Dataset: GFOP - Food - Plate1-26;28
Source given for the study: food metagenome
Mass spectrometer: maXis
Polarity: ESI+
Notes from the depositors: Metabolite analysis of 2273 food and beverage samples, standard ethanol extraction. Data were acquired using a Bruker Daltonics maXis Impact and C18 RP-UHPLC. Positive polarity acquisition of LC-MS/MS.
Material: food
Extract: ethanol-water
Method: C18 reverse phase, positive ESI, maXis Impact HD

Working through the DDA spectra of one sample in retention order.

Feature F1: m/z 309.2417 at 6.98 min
(95.0855 100) <C7H11+>
(81.0702 62) <C6H9+>
(93.0699 49) <C7H9+>
(107.0852 37) <C8H11+>
(109.1009 36) <C8H13+>
(79.0546 32) <C6H7+>
(121.1005 23) <C9H13+>
(67.0549 22) <C5H7+>
(91.0542 20) <C7H7+>
(105.0694 18) <C8H9+>
(135.1164 15) <C10H15+>
(105.0445 13)
(119.0849 9) <C9H11+>
(96.0892 8)
(149.1322 8) <C11H17+>
(133.1008 8) <C10H13+>
(95.0487 8) <C6H7O+>
(123.1173 7) <C9H15+>
(147.1169 5) <C11H15+>
(97.0646 5) <C6H9O+>
(82.0736 4)
(77.0395 4)
(119.0610 4)
(83.0864 3)
(69.0703 3)
(94.0741 3)
(81.0347 3)
(108.0901 3)
ID: The ion is C19H33O3+.
Ranked candidates for C19H34O4 [M+H-H2O]+: Avocadyne Acetate, C#CCCCCCCCCCCCC(O)CC(O)COC(C)=O (11%); not listed (89%)

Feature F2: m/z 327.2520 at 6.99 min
(95.0855 100) <C7H11+>
(81.0702 64) <C6H9+>
(93.0700 51) <C7H9+>
(109.1009 42) <C8H13+>
(107.0853 40) <C8H11+>
(121.1008 34) <C9H13+>
(79.0546 32) <C6H7+>
(135.1169 29) <C10H15+>
(91.0542 22) <C7H7+>
(67.0551 21) <C5H7+>
(105.0695 14) <C8H9+>
(133.1008 14) <C10H13+>
(119.0848 13) <C9H11+>
(149.1324 12) <C11H17+>
(105.0444 12)
(147.1163 9) <C11H15+>
(96.0885 8)
(123.1154 7) <C9H15+>
(267.1624 7)
(285.1731 6)
(95.0492 6) <C6H7O+>
(97.0650 5) <C6H9O+>
(98.9763 5)
(82.0736 5)
(249.2194 5) <C17H29O+>
(172.1115 4)
(110.1036 4)
(119.0597 4)
(103.0396 4)
(83.0860 4)
(167.0856 3)
(161.1327 3)
(181.1166 3)
(136.1210 3)
(108.0891 3)
(122.1035 3)
ID: Likely formula C19H34O4 ([M+H]+, ion C19H35O4+). Class: Fatty Acyls.
Ranked candidates for C19H34O4 [M+H]+: Avocadyne Acetate, C#CCCCCCCCCCCCC(O)CC(O)COC(C)=O (30%); 1,2-dihydroxyheptadec-16-yn-4-yl acetate, C#CCCCCCCCCCCCC(CC(O)CO)OC(C)=O (5%); not listed (65%)

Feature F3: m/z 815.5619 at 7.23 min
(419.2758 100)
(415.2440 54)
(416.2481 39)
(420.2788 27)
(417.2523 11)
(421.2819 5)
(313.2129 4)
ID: No confident match or formula.

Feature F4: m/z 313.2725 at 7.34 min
(95.0852 100) <C7H11+>
(121.1003 71) <C9H13+>
(133.1005 62) <C10H13+>
(135.1171 61) <C10H15+>
(93.0698 52) <C7H9+>
(109.1011 51) <C8H13+>
(107.0850 47) <C8H11+>
(91.0545 45) <C7H7+>
(119.0855 43) <C9H11+>
(81.0704 42) <C6H9+>
(105.0698 36) <C8H9+>
(147.1156 33) <C11H15+>
(295.2635 26) <C19H35O2+>
(161.1313 26) <C12H17+>
(123.1165 21) <C9H15+>
(79.0544 19) <C6H7+>
(149.1327 18) <C11H17+>
(83.0858 15) <C6H11+>
(113.0598 14) <C6H9O2+>
(259.2416 14) <C19H31+>
(67.0559 14) <C5H7+>
(85.0289 13) <C4H5O2+>
(177.1649 13)
(96.0885 12)
(87.0449 11) <C4H7O2+>
(97.1012 10) <C7H13+>
(111.0813 10) <C7H11O+>
(219.2080 9)
(97.0638 9) <C6H9O+>
(163.1481 9) <C12H19+>
(95.0493 9) <C6H7O+>
(137.1330 9) <C10H17+>
(105.0428 9)
(175.1485 8)
(277.2522 8) <C19H33O+>
(134.1045 8)
ID: Likely formula C19H36O3 ([M+H]+, ion C19H37O3+).

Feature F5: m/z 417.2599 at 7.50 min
(417.2603 100) <C23H38NaO5+ (precursor)>
(315.2284 11) <C19H32NaO2+>
(357.2402 4) <C21H34NaO3+>
(339.2285 4)
(316.2325 2)
(415.2997 1)
(358.2419 1)
(361.2701 1)
(95.0858 1) <C7H11+>
(415.2471 1)
(340.2328 1)
(107.0858 1) <C8H11+>
ID: Likely formula C23H38O5 ([M+Na]+, ion C23H38NaO5+).

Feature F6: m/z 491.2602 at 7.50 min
(431.2399 100) <C23H36NaO6+>
(491.2590 95) <C25H40NaO8+ (precursor)>
(371.2200 44)
(432.2416 35)
(372.2223 9)
(433.2495 8)
(98.9760 7)
(95.0857 6) <C7H11+>
(349.2043 6) <C20H29O5+>
(421.2846 6)
(371.1832 5)
ID: Likely formula C25H40O8 ([M+Na]+, ion C25H40NaO8+).

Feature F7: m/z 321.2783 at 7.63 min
(121.1011 100) <C9H13+>
(135.1163 100) <C10H15+>
(133.1005 92) <C10H13+>
(147.1172 87) <C11H15+>
(95.0853 84) <C7H11+>
(145.0997 82) <C11H13+>
(131.0853 79) <C10H11+>
(119.0854 75) <C9H11+>
(105.0694 73) <C8H9+>
(285.2553 73) <C21H33+>
(107.0850 72) <C8H11+>
(245.2256 60) <C18H29+>
(159.1162 59) <C12H15+>
(109.1017 56) <C8H13+>
(149.1323 51) <C11H17+>
(93.0693 49) <C7H9+>
(173.1315 46) <C13H17+>
(81.0698 45) <C6H9+>
(247.2412 43) <C18H31+>
(91.0540 43) <C7H7+>
(161.1308 40) <C12H17+>
(175.1471 39) <C13H19+>
(189.1633 39) <C14H21+>
(79.0543 36) <C6H7+>
(163.1479 34) <C12H19+>
(187.1483 29)
(203.1800 27) <C15H23+>
(259.2399 24) <C19H31+>
(177.1625 21) <C13H21+>
(151.1472 21) <C11H19+>
(123.1161 21) <C9H15+>
(303.2640 19)
(117.0691 19) <C9H9+>
(286.2597 17)
(67.0560 17)
(217.1959 16) <C16H25+>
ID: Likely formula C21H36O2 ([M+H]+, ion C21H37O2+).
Ranked candidates for C21H36O2 [M+H]+: pregnanediol, CC(O)C1CCC2C3CCC4CC(O)CCC4(C)C3CCC12C (28%); bolasterone m, CC1CC2CC(O)CCC2(C)C2CCC3(C)C(CCC3(C)O)C12 (5%); not listed (67%)

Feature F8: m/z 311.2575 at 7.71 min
(95.0856 100) <C7H11+>
(81.0702 55) <C6H9+>
(109.1009 42) <C8H13+>
(121.1004 25) <C9H13+>
(93.0700 19) <C7H9+>
(135.1160 19) <C10H15+>
(79.0547 16) <C6H7+>
(107.0860 16) <C8H11+>
(67.0552 12) <C5H7+>
(123.1162 10) <C9H15+>
(83.0863 10) <C6H11+>
(96.0889 8)
(149.1318 6) <C11H17+>
(69.0705 5) <C5H9+>
(97.1016 5) <C7H13+>
(105.0443 5)
(91.0538 4)
(82.0737 3)
(137.1314 3)
(251.2361 3)
ID: The ion is C19H35O3+. Class: Fatty Acyls.

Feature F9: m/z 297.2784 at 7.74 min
(95.0858 100) <C7H11+>
(81.0706 61) <C6H9+>
(135.1164 53) <C10H15+>
(121.1007 52) <C9H13+>
(109.1010 42) <C8H13+>
(107.0863 41) <C8H11+>
(93.0705 40) <C7H9+>
(79.0557 24) <C6H7+>
(149.1334 18) <C11H17+>
(83.0860 15) <C6H11+>
(123.1174 15) <C9H15+>
(67.0554 15) <C5H7+>
(87.0441 14) <C4H7O2+>
(279.2682 11) <C19H35O+>
(97.0639 11) <C6H9O+>
(105.0439 9)
(97.1023 9) <C7H13+>
(122.1027 8)
(91.0559 7) <C7H7+>
(179.1824 6)
(69.0713 6) <C5H9+>
(261.2581 6) <C19H33+>
(95.0479 5) <C6H7O+>
(105.0708 5) <C8H9+>
(110.1092 5)
(297.2748 5)
(138.1312 4)
ID: Likely formula C19H36O2 ([M+H]+, ion C19H37O2+).

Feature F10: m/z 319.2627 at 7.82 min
(113.0598 100) <C6H9O2+>
(95.0488 45) <C6H7O+>
(93.0697 13) <C7H9+>
(133.1006 11) <C10H13+>
(135.1161 11) <C10H15+>
(145.1009 11) <C11H13+>
(91.0540 11) <C7H7+>
(95.0856 10) <C7H11+>
(147.1150 8)
(131.0848 7) <C10H11+>
(107.0860 7) <C8H11+>
(159.1166 7) <C12H15+>
(119.0854 7) <C9H11+>
(81.0700 6) <C6H9+>
(117.0704 6) <C9H9+>
(114.0628 6)
(105.0692 6) <C8H9+>
(121.1003 6) <C9H13+>
(87.0442 6) <C4H7O2+>
(109.1008 5) <C8H13+>
(139.0734 5)
(143.0861 4) <C11H11+>
(157.1008 4) <C12H13+>
(79.0553 4) <C6H7+>
(67.0550 4)
(149.1313 4)
(173.1323 4)
(187.1496 4)
(171.1147 4)
(96.0539 3)
(121.0646 3)
ID: The ion is C21H35O2+.

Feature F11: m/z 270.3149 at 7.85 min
(270.3136 100) <C18H40N+ (precursor)>
(85.1016 12) <C6H13+>
(71.0856 11) <C5H11+>
(105.0701 4)
ID: The ion is C18H40N+. Class: Organonitrogen compounds.

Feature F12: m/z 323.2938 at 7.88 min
(95.0858 100) <C7H11+>
(109.1010 68) <C8H13+>
(121.1014 65) <C9H13+>
(135.1168 61) <C10H15+>
(81.0699 52) <C6H9+>
(133.1011 47) <C10H13+>
(93.0701 46) <C7H9+>
(107.0858 44) <C8H11+>
(323.2950 39) <C21H39O2+ (precursor)>
(105.0698 33) <C8H9+>
(149.1319 32) <C11H17+>
(119.0850 32) <C9H11+>
(147.1168 32) <C11H15+>
(123.1165 28) <C9H15+>
(305.2797 26)
(91.0546 24) <C7H7+>
(287.2726 21) <C21H35+>
(161.1314 19) <C12H17+>
(113.0599 18)
(175.1467 18) <C13H19+>
(137.1326 17) <C10H17+>
(79.0554 16) <C6H7+>
(83.0857 16) <C6H11+>
(97.1005 16) <C7H13+>
(87.0444 14)
(163.1473 11) <C12H19+>
(97.0642 10) <C6H9O+>
(151.1461 9)
(96.0883 9)
(165.1635 8) <C12H21+>
(191.1776 8) <C14H23+>
(205.1933 8) <C15H25+>
(67.0544 7) <C5H7+>
(94.0758 7)
(95.0493 7)
(122.1059 7)
ID: Level 3: related to FA 20:2, with +CH2 (+14.0157 Da). Formula C21H38O2, [M+H]+. Reads as one more CH2 (methylated form or homolog). The scaffold is a hypothesis.

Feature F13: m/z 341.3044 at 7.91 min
(121.1009 100) <C9H13+>
(95.0856 95) <C7H11+>
(135.1165 86) <C10H15+>
(109.1011 67) <C8H13+>
(107.0854 58) <C8H11+>
(93.0701 57) <C7H9+>
(81.0699 52) <C6H9+>
(133.1010 50) <C10H13+>
(147.1162 40) <C11H15+>
(79.0551 33) <C6H7+>
(119.0856 32) <C9H11+>
(105.0703 32) <C8H9+>
(149.1319 31) <C11H17+>
(161.1328 27) <C12H17+>
(91.0543 26) <C7H7+>
(123.1170 25) <C9H15+>
(175.1480 17) <C13H19+>
(67.0551 17) <C5H7+>
(83.0860 16) <C6H11+>
(97.1011 15) <C7H13+>
(287.2727 15) <C21H35+>
(323.2941 14) <C21H39O2+>
(137.1313 14) <C10H17+>
(163.1472 11) <C12H19+>
(191.1796 10)
(205.1935 10)
(136.1191 10)
(87.0438 10) <C4H7O2+>
(97.0653 9) <C6H9O+>
(122.1047 8)
(105.0452 8)
(96.0896 8)
(189.1644 7)
(151.1477 7) <C11H19+>
(69.0708 7) <C5H9+>
(305.2825 7) <C21H37O+>
ID: The ion is C21H41O3+.

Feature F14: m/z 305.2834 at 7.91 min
(121.1007 100) <C9H13+>
(135.1165 77) <C10H15+>
(95.0855 77) <C7H11+>
(109.1004 75) <C8H13+>
(147.1166 67) <C11H15+>
(93.0703 67) <C7H9+>
(119.0858 59) <C9H11+>
(133.1017 59) <C10H13+>
(105.0698 53) <C8H9+>
(81.0709 47) <C6H9+>
(107.0846 45) <C8H11+>
(91.0547 45) <C7H7+>
(287.2730 44) <C21H35+>
(161.1320 40) <C12H17+>
(305.2838 35) <C21H37O+ (precursor)>
(149.1319 34) <C11H17+>
(79.0555 31) <C6H7+>
(123.1171 30) <C9H15+>
(175.1464 25) <C13H19+>
(191.1801 19) <C14H23+>
(177.1620 16) <C13H21+>
(163.1482 15) <C12H19+>
(105.0433 15)
(122.1031 14)
(67.0556 13) <C5H7+>
(205.1937 13) <C15H25+>
(97.1020 12) <C7H13+>
(137.1353 12)
(108.0889 12)
(136.1171 11)
(97.0656 11) <C6H9O+>
(189.1658 11)
(134.1067 9)
(131.0877 9)
(96.0896 9)
(245.2266 8) <C18H29+>
ID: The ion is C21H37O+. May be an in-source fragment of F12.

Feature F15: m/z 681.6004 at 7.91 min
(323.2941 100) <C21H39O2+>
(287.2729 51) <C21H35+>
(305.2834 40) <C21H37O+>
(121.1006 35) <C9H13+>
(135.1167 30) <C10H15+>
(95.0857 23) <C7H11+>
(324.2965 22)
(109.1009 22) <C8H13+>
(149.1318 18) <C11H17+>
(123.1164 18) <C9H15+>
(133.1013 15) <C10H13+>
(205.1946 13) <C15H25+>
(161.1323 13) <C12H17+>
(137.1323 13) <C10H17+>
(175.1471 12) <C13H19+>
(191.1793 12) <C14H23+>
(147.1168 12) <C11H15+>
(107.0853 11) <C8H11+>
(151.1474 11) <C11H19+>
(288.2763 10)
(81.0704 10) <C6H9+>
(364.2898 10)
(363.2850 9)
(189.1640 9) <C14H21+>
(306.2867 8)
(163.1477 8) <C12H19+>
(93.0695 7) <C7H9+>
(97.1013 6) <C7H13+>
(177.1630 6) <C13H21+>
(119.0859 6) <C9H11+>
(165.1629 6) <C12H21+>
(136.1201 5)
(337.2714 5) <C21H37O3+>
(111.1167 5) <C8H15+>
(83.0857 5) <C6H11+>
(261.2563 4) <C19H33+>
ID: The ion is C42H81O6+.

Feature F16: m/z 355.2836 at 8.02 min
(95.0853 100) <C7H11+>
(121.1008 79) <C9H13+>
(135.1161 73) <C10H15+>
(109.1007 68) <C8H13+>
(81.0701 67) <C6H9+>
(107.0861 59) <C8H11+>
(93.0696 58) <C7H9+>
(133.1008 48) <C10H13+>
(147.1168 43) <C11H15+>
(105.0697 38) <C8H9+>
(149.1332 32) <C11H17+>
(119.0851 31) <C9H11+>
(259.2408 30) <C19H31+>
(91.0544 28) <C7H7+>
(79.0549 26) <C6H7+>
(163.1466 19) <C12H19+>
(161.1323 19) <C12H17+>
(123.1165 18) <C9H15+>
(67.0551 18) <C5H7+>
(277.2519 15) <C19H33O+>
(177.1632 15) <C13H21+>
(175.1491 14) <C13H19+>
(295.2602 10) <C19H35O2+>
(83.0854 10) <C6H11+>
(189.1649 9) <C14H21+>
(137.1336 8) <C10H17+>
(105.0436 8)
(122.1052 7)
(108.0890 6)
(136.1195 6)
(162.1355 6)
(96.0880 6)
(145.1015 6) <C11H13+>
(110.1030 6)
(191.1798 5) <C14H23+>
(148.1211 5)
ID: Likely formula C21H38O4 ([M+H]+, ion C21H39O4+).

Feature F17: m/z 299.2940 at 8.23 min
(95.0858 100) <C7H11+>
(81.0702 50) <C6H9+>
(109.1015 49) <C8H13+>
(123.1167 19) <C9H15+>
(67.0549 19) <C5H7+>
(97.1012 13) <C7H13+>
(83.0860 13) <C6H11+>
(79.0541 8) <C6H7+>
(96.0889 8)
(93.0704 6) <C7H9+>
(69.0699 5) <C5H9+>
(137.1334 4) <C10H17+>
(111.1146 4)
(151.1510 4)
(110.1062 3)
(65.0396 3)
ID: Likely formula C19H38O2 ([M+H]+, ion C19H39O2+).
Ranked candidates for C19H38O2 [M+H]+: 10-hydroxynonadecan-2-one, CCCCCCCCCC(O)CCCCCCCC(C)=O (11%); 11-hydroxynonadecan-2-one, CCCCCCCCC(O)CCCCCCCCC(C)=O (3%); not listed (86%)

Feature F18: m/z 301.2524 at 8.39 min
(95.0490 100) <C6H7O+>
(91.0545 16) <C7H7+>
(107.0488 15) <C7H7O+>
(81.0338 15) <C5H5O+>
(67.0554 12) <C5H7+>
(95.0853 12) <C7H11+>
(93.0701 12) <C7H9+>
(81.0710 12) <C6H9+>
(121.0636 10) <C8H9O+>
(79.0542 10) <C6H7+>
(131.0850 10) <C10H11+>
(105.0450 9)
(129.0682 9) <C10H9+>
(96.0512 8)
(119.0861 8) <C9H11+>
(109.1011 8) <C8H13+>
(105.0699 7) <C8H9+>
(117.0695 7) <C9H9+>
(133.1021 6) <C10H13+>
(145.1018 6) <C11H13+>
(107.0852 6) <C8H11+>
(121.1000 6) <C9H13+>
(135.0793 5) <C9H11O+>
(135.1168 5) <C10H15+>
(147.1143 4)
(143.0870 3)
(301.2496 3) <C21H33O+ (precursor)>
(157.0974 3)
(159.1158 3)
(173.1320 3)
(171.1159 3)
ID: The ion is C21H33O+.
Ranked candidates: 2-[(1E,8Z,11Z)-heptadeca-1,8,11-trienyl]furan, CCCCCC=CCC=CCCCCCC=Cc1ccco1 as [M+H]+ (44%); 1,4-Epoxy-16-hydroxyheneicos-1,3,12,14-tetraene, CCCCCC(O)C=CC=CCCCCCCCc1ccco1 as [M+H-H2O]+ (9%); not listed (47%)
